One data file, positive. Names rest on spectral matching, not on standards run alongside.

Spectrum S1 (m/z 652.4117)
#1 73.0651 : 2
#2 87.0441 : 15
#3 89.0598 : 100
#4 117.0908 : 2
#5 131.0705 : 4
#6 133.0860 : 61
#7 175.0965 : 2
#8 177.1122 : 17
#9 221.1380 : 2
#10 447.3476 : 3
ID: Peaks explained: 177.1122 C8H17O4+, 133.0860 C6H13O3+, 131.0705 C6H11O3+, 117.0908 C6H13O2+, 89.0598 C4H9O2+, 87.0441 C4H7O2+. Tentative: HO-PEG14-OH (C28H58O15, [M+NH4]+), OCCOCCOCCOCCOCCOCCOCCOCCOCCOCCOCCOCCOCCOCCO, or a close isomer. tR 2.2 min.

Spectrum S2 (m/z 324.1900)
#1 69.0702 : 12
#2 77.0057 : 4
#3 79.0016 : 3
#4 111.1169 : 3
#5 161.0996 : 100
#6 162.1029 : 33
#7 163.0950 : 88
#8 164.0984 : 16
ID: Unknown. tR 2.2 min.

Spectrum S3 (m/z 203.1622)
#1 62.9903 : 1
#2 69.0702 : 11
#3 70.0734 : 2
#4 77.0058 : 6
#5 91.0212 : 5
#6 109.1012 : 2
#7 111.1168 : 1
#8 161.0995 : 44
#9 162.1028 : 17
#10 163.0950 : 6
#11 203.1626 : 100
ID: Unassigned. tR 2.3 min.

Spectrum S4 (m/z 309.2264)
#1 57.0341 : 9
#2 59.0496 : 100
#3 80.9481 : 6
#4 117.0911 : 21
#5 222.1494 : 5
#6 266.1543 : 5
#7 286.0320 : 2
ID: Likely formula C15H32O6 ([M+H]+, ion C15H33O6+). Likely class: Organooxygen compounds. tR 2.5 min.
Structure candidates for C15H32O6 [M+H]+, most likely first: PPG (5), CC(O)COC(C)COC(C)COC(C)COC(C)CO: 0.28; CC(O)COCC(C)OC(C)COCC(C)OC(C)CO: 0.08; CC(O)COC(C)COCC(C)OCC(C)OCC(C)O: 0.04; OCCCOCCCOCCCOCCCOCCCO: 0.03; something else: 0.57

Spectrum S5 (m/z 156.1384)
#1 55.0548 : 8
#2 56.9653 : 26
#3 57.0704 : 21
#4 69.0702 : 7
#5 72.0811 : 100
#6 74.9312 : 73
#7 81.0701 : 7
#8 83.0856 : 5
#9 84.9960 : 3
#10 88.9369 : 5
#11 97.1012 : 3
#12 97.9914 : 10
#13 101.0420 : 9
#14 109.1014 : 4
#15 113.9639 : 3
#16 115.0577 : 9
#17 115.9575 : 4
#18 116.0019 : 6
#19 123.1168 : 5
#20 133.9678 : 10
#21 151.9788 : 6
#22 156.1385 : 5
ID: Main product ions: 83.0856 C6H11+, 81.0701 C6H9+, 72.0811 C4H10N+, 69.0702 C5H9+, 57.0704 C4H9+, 55.0548 C4H7+. Composition C9H18NO+; not identified further. tR 2.5 min.
Structure candidates, most likely first: Imagabalin, CCCC(C)CC(N)CC(=O)O as [M+H-H2O]+: 0.25; 3-methyl-N-(2-methylprop-2-enyl)butanamide, C=C(C)CNC(=O)CC(C)C as [M+H]+: 0.05; something else: 0.70

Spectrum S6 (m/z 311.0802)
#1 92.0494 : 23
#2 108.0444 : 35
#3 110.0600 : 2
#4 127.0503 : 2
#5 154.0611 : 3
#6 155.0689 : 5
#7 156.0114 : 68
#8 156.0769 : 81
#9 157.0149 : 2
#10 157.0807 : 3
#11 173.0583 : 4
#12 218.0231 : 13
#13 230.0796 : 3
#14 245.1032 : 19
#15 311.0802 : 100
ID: [M+H]+ of Sulfadimethoxine (C12H14N4O4S); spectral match. COc1cc(NS(=O)(=O)c2ccc(N)cc2)nc(OC)n1 The spectrum does not separate it from Sulfadoxine (COc1ncnc(NS(=O)(=O)c2ccc(N)cc2)c1OC). (Benzenoids > Benzene and substituted derivatives). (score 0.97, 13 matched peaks). tR 2.6 min.

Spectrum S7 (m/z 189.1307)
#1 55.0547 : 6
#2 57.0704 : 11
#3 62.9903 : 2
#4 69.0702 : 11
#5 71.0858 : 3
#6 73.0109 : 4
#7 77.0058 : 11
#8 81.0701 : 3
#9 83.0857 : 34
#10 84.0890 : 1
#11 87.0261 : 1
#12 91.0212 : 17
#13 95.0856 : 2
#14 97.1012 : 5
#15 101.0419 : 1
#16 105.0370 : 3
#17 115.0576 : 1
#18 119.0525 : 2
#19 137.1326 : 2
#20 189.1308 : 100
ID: Main product ions: 91.0212 C3H7OS+, 83.0857 C6H11+. Likely formula C10H20OS ([M+H]+, ion C10H21OS+). tR 2.8 min.

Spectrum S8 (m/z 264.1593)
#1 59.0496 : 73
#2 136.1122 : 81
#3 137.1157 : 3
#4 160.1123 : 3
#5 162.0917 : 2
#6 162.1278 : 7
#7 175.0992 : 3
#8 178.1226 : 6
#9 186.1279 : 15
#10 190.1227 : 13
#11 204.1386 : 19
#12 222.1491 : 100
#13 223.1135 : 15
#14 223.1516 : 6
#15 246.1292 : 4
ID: Composition C15H22NO3+; not identified further. tR 2.8 min.

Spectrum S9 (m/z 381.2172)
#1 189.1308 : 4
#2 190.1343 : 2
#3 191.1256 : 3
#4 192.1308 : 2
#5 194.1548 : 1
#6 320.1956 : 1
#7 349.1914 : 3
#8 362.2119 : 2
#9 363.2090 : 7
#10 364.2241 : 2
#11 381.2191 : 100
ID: Not annotated. tR 2.8 min.

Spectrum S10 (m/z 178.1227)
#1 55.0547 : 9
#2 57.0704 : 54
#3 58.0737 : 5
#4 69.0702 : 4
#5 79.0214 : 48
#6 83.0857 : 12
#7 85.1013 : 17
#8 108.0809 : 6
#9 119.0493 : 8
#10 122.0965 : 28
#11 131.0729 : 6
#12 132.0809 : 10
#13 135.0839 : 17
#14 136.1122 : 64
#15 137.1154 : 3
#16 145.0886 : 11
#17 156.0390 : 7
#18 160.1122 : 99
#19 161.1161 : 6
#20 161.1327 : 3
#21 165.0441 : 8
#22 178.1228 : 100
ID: Composition C11H16NO+; not identified further. tR 3.0 min.

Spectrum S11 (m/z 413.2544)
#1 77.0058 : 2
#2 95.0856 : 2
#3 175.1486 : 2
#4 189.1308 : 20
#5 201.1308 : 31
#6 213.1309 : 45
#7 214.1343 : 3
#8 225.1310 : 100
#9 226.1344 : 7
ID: No confident match or formula. tR 3.1 min.

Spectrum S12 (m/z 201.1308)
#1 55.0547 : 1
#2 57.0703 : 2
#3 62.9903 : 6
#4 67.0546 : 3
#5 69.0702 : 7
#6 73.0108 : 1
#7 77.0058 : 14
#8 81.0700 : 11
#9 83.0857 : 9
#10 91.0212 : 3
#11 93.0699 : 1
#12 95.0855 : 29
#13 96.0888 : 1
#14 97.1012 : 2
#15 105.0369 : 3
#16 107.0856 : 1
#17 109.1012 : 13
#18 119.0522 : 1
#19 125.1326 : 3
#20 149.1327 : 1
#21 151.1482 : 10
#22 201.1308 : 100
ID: Composition C11H21OS+; not identified further. tR 3.2 min.

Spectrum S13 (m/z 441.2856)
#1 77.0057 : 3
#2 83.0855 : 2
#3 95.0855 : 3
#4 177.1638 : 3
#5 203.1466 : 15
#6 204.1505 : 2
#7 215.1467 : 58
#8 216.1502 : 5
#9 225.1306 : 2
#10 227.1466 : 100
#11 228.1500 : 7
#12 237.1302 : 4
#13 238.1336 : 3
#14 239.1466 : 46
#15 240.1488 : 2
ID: Unassigned. tR 3.2 min.

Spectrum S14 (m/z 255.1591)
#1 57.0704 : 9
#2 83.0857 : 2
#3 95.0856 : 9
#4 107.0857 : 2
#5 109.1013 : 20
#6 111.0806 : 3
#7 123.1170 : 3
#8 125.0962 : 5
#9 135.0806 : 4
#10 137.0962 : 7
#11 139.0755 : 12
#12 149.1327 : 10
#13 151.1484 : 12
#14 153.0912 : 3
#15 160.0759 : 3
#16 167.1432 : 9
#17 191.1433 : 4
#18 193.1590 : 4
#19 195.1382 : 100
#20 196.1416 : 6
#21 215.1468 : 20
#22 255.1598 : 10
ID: Likely formula C14H22O4 ([M+H]+, ion C14H23O4+). tR 3.4 min.

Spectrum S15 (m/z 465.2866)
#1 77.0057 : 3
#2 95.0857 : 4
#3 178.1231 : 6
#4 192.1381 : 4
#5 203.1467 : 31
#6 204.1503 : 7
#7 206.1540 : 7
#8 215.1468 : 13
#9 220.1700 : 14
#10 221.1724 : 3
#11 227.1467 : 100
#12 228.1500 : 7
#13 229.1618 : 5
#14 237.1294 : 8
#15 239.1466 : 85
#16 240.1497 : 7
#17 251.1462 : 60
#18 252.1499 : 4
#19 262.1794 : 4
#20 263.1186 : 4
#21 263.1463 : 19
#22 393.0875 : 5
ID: No confident match or formula. tR 3.4 min.

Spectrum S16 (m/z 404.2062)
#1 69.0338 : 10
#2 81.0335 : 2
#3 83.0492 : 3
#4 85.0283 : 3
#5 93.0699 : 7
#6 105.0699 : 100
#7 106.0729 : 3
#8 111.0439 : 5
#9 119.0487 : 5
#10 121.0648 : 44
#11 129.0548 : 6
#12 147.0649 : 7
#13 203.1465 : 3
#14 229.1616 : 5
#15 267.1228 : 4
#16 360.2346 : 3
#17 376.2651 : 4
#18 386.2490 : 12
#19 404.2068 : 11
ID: Likely formula C22H26O6 ([M+NH4]+, ion C22H30NO6+). tR 3.6 min.
Structure candidates for C22H26O6 [M+NH4]+, most likely first: Cc1ccc(C2OC3COC(c4ccc(C)cc4)OC3C(C(O)CO)O2)cc1: 0.47; Cc1ccc(C2OCC(C(O)C(O)C3COC(c4ccc(C)cc4)O3)O2)cc1: 0.09; Cc1ccccc1C1OC2COC(c3ccccc3C)OC2C(C(O)CO)O1: 0.04; Cc1ccc(C2OCC(C3OC(c4ccc(C)cc4)OC3C(O)CO)O2)cc1: 0.03; something else: 0.37

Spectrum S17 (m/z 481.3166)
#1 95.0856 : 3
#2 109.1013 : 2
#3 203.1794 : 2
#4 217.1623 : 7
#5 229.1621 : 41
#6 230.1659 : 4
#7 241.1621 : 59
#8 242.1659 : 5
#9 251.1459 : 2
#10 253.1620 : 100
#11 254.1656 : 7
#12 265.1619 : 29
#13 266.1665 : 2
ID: No annotation. tR 3.6 min.

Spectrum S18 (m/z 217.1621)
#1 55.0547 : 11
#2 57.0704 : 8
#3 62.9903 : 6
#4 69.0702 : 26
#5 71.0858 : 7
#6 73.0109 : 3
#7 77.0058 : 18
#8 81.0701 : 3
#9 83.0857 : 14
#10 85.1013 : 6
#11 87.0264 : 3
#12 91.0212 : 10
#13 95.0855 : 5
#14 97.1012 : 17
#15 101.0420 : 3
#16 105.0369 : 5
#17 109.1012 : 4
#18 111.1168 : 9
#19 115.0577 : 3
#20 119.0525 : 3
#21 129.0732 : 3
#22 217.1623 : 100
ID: Fragments: 97.1012 C7H13+, 91.0212 C3H7OS+, 83.0857 C6H11+, 77.0058 C2H5OS+, 69.0702 C5H9+, 55.0547 C4H7+. Likely formula C12H24OS ([M+H]+, ion C12H25OS+). tR 3.7 min.
Structure candidates for C12H24OS [M+H]+, most likely first: CCCCCCCCCCCC=S=O (in silico): 0.10; something else: 0.90

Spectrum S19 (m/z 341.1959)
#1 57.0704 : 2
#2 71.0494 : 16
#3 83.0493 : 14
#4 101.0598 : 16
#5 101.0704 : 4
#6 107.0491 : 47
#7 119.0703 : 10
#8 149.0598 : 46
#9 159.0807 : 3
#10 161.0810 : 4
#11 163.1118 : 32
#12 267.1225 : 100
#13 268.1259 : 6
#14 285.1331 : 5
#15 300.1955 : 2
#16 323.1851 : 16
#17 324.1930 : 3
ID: Composition C18H29O6+; not identified further. Likely class: Benzene and substituted derivatives. tR 3.7 min.

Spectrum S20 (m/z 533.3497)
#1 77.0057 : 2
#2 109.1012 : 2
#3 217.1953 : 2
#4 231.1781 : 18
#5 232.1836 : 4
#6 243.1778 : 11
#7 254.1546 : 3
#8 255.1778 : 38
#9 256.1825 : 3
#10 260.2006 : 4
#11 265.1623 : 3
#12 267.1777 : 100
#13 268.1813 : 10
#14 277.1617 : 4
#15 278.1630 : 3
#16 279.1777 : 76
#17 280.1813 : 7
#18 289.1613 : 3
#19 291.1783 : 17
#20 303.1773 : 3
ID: No confident match or formula. tR 3.9 min.

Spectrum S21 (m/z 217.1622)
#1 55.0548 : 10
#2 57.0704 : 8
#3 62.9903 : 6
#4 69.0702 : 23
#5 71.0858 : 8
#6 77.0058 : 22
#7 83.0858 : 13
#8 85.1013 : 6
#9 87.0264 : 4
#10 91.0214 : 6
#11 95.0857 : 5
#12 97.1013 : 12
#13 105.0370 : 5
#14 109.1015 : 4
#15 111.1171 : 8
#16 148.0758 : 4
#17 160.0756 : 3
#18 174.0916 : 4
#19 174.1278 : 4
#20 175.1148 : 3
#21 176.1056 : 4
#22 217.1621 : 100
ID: Likely formula C12H24OS ([M+H]+, ion C12H25OS+). tR 4.1 min.
Structure candidates for C12H24OS [M+H]+, most likely first: CCCCCCCCCCCC=S=O (in silico): 0.10; something else: 0.90

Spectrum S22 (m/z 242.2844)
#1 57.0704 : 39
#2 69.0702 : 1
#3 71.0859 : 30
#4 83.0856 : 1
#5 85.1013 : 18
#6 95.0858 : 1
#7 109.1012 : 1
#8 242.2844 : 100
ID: Composition C16H36N+; not identified further. Likely class: Organonitrogen compounds. tR 4.5 min.

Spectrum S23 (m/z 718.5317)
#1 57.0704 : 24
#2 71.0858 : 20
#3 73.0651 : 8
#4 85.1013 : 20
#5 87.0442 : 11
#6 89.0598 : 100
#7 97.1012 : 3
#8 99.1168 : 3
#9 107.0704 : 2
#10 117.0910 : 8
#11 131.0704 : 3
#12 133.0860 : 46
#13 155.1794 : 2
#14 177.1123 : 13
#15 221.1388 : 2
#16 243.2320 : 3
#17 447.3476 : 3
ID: Fragment formulas: 133.0860 C6H13O3+, 89.0598 C4H9O2+, 71.0858 C5H11+, 57.0704 C4H9+. Likely formula C35H72O13 ([M+NH4]+, ion C35H76NO13+). Likely class: Organooxygen compounds. tR 4.6 min.
Structure candidates for C35H72O13 [M+NH4]+, most likely first: CCCCCCCCCCCOCCOCCOCCOCCOCCOCCOCCOCCOCCOCCOCCOCCO: 0.48; something else: 0.52

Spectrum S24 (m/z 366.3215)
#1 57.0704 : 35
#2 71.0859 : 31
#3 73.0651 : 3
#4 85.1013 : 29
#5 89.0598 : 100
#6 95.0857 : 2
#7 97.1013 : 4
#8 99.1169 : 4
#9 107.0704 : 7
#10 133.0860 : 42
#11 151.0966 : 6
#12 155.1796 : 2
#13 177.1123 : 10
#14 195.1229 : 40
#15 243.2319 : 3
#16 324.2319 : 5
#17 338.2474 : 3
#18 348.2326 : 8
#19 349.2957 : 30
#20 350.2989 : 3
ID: Likely formula C19H40O5 ([M+NH4]+, ion C19H44NO5+). Likely class: Organooxygen compounds. tR 4.6 min.
Structure candidates for C19H40O5 [M+NH4]+, most likely first: 2-[2-[2-(2-undecoxyethoxy)ethoxy]ethoxy]ethanol, CCCCCCCCCCCOCCOCCOCCOCCO: 0.50; 2-[2-[2-[2-(9-methyldecoxy)ethoxy]ethoxy]ethoxy]ethanol, CC(C)CCCCCCCCOCCOCCOCCOCCO: 0.04; something else: 0.46

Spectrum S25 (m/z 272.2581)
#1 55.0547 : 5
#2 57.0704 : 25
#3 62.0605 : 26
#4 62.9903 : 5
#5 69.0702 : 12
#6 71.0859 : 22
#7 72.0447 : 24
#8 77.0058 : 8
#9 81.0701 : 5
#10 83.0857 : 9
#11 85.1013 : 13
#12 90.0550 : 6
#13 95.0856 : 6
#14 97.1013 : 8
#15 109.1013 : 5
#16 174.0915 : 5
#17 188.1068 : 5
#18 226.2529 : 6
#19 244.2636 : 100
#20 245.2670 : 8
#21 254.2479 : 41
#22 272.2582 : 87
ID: Composition C16H34NO2+; not identified further. tR 4.6 min.

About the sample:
Source given for the study: environmental samples
Acquired on: Q Exactive
Preparation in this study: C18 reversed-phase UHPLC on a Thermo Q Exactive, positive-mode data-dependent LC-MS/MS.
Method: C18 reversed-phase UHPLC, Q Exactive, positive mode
Title: EMP 500 Metabolomics
